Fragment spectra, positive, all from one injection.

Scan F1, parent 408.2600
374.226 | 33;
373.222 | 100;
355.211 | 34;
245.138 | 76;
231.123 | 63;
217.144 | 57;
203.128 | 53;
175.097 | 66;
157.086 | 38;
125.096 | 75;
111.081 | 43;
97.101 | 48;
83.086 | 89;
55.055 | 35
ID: Likely formula C19H34O8 ([M+NH4]+, ion C19H38NO8+). Observed at 3.7 min.
Peak assignments: 373.222: C19H33O7+ | 355.211: C19H31O6+ | 245.138: C12H21O5+ | 231.123: C11H19O5+ | 217.144: C11H21O4+ | 203.128: C10H19O4+ | 175.097: C8H15O4+ | 157.086: C8H13O3+ | 125.096: C8H13O+ | 111.081: C7H11O+ | 97.101: C7H13+ | 83.086: C6H11+ | 55.055: C4H7+

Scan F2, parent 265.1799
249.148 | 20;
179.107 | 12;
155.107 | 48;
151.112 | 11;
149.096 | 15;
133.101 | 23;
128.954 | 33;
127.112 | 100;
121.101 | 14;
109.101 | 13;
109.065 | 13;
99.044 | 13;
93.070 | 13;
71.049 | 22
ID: The ion is C16H25O3+. Observed at 3.7 min.
Peak assignments: 249.148: C15H21O3+ | 179.107: C11H15O2+ | 155.107: C9H15O2+ | 151.112: C10H15O+ | 149.096: C10H13O+ | 133.101: C10H13+ | 127.112: C8H15O+ | 121.101: C9H13+ | 109.101: C8H13+ | 109.065: C7H9O+ | 99.044: C5H7O2+ | 93.070: C7H9+ | 71.049: C4H7O+

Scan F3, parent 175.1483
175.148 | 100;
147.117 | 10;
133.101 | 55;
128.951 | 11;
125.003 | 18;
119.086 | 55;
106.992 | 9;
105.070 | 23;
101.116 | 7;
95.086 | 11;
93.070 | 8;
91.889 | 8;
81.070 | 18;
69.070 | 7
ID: The ion is C13H19+. Observed at 3.7 min.
Peak assignments: 175.148: precursor | 147.117: C11H15+ | 133.101: C10H13+ | 119.086: C9H11+ | 105.070: C8H9+ | 95.086: C7H11+ | 93.070: C7H9+ | 81.070: C6H9+ | 69.070: C5H9+

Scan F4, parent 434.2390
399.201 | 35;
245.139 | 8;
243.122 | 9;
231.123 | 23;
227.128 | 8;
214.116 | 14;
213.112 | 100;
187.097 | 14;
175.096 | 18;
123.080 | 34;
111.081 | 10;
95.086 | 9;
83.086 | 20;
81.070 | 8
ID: Likely formula C20H32O9 ([M+NH4]+, ion C20H36NO9+). Observed at 3.6 min.
Peak assignments: 399.201: C20H31O8+ | 245.139: C12H21O5+ | 243.122: C12H19O5+ | 231.123: C11H19O5+ | 227.128: C12H19O4+ | 213.112: C11H17O4+ | 187.097: C9H15O4+ | 175.096: C8H15O4+ | 123.080: C8H11O+ | 111.081: C7H11O+ | 95.086: C7H11+ | 83.086: C6H11+ | 81.070: C6H9+

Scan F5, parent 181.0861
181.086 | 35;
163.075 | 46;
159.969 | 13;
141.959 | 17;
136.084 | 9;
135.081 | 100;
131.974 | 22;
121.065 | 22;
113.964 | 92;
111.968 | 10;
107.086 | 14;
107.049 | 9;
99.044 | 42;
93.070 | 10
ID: The ion is C10H13O3+. Observed at 3.7 min.
Peak assignments: 181.086: precursor | 163.075: C10H11O2+ | 135.081: C9H11O+ | 121.065: C8H9O+ | 107.086: C8H11+ | 107.049: C7H7O+ | 99.044: C5H7O2+ | 93.070: C7H9+

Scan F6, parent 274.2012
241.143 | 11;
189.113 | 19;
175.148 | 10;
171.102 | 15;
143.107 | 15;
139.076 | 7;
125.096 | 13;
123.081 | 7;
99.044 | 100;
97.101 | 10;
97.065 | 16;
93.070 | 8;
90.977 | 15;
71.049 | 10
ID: The ion is C14H28NO4+. Observed at 3.7 min.
Peak assignments: 189.113: C9H17O4+ | 175.148: C13H19+ | 171.102: C9H15O3+ | 143.107: C8H15O2+ | 139.076: C8H11O2+ | 125.096: C8H13O+ | 123.081: C8H11O+ | 99.044: C5H7O2+ | 97.101: C7H13+ | 97.065: C6H9O+ | 93.070: C7H9+ | 71.049: C4H7O+

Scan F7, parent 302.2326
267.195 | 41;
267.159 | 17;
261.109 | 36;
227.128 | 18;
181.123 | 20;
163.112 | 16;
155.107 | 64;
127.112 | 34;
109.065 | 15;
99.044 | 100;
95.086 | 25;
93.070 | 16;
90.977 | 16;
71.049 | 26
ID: Likely formula C16H28O4 ([M+NH4]+, ion C16H32NO4+). Observed at 3.8 min.
Peak assignments: 267.195: C16H27O3+ | 163.112: C11H15O+ | 155.107: C9H15O2+ | 127.112: C8H15O+ | 109.065: C7H9O+ | 99.044: C5H7O2+ | 95.086: C7H11+ | 93.070: C7H9+ | 71.049: C4H7O+

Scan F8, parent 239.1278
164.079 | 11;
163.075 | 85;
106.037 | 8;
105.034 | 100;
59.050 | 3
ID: Likely formula C13H18O4 ([M+H]+, ion C13H19O4+). Class: Benzene and substituted derivatives. Observed at 3.7 min.
Peak assignments: 163.075: C10H11O2+ | 105.034: C7H5O+

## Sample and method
Sample origin: Homo sapiens
MS platform: Q Exactive
Preparation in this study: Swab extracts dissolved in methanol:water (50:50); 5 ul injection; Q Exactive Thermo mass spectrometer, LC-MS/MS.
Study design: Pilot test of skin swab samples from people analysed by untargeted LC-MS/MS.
Material: skin swab
Extract: methanol:water (50:50)
Method: Q Exactive, LC-MS/MS
Project: CMI Loreal pilot swab samples test
Accession: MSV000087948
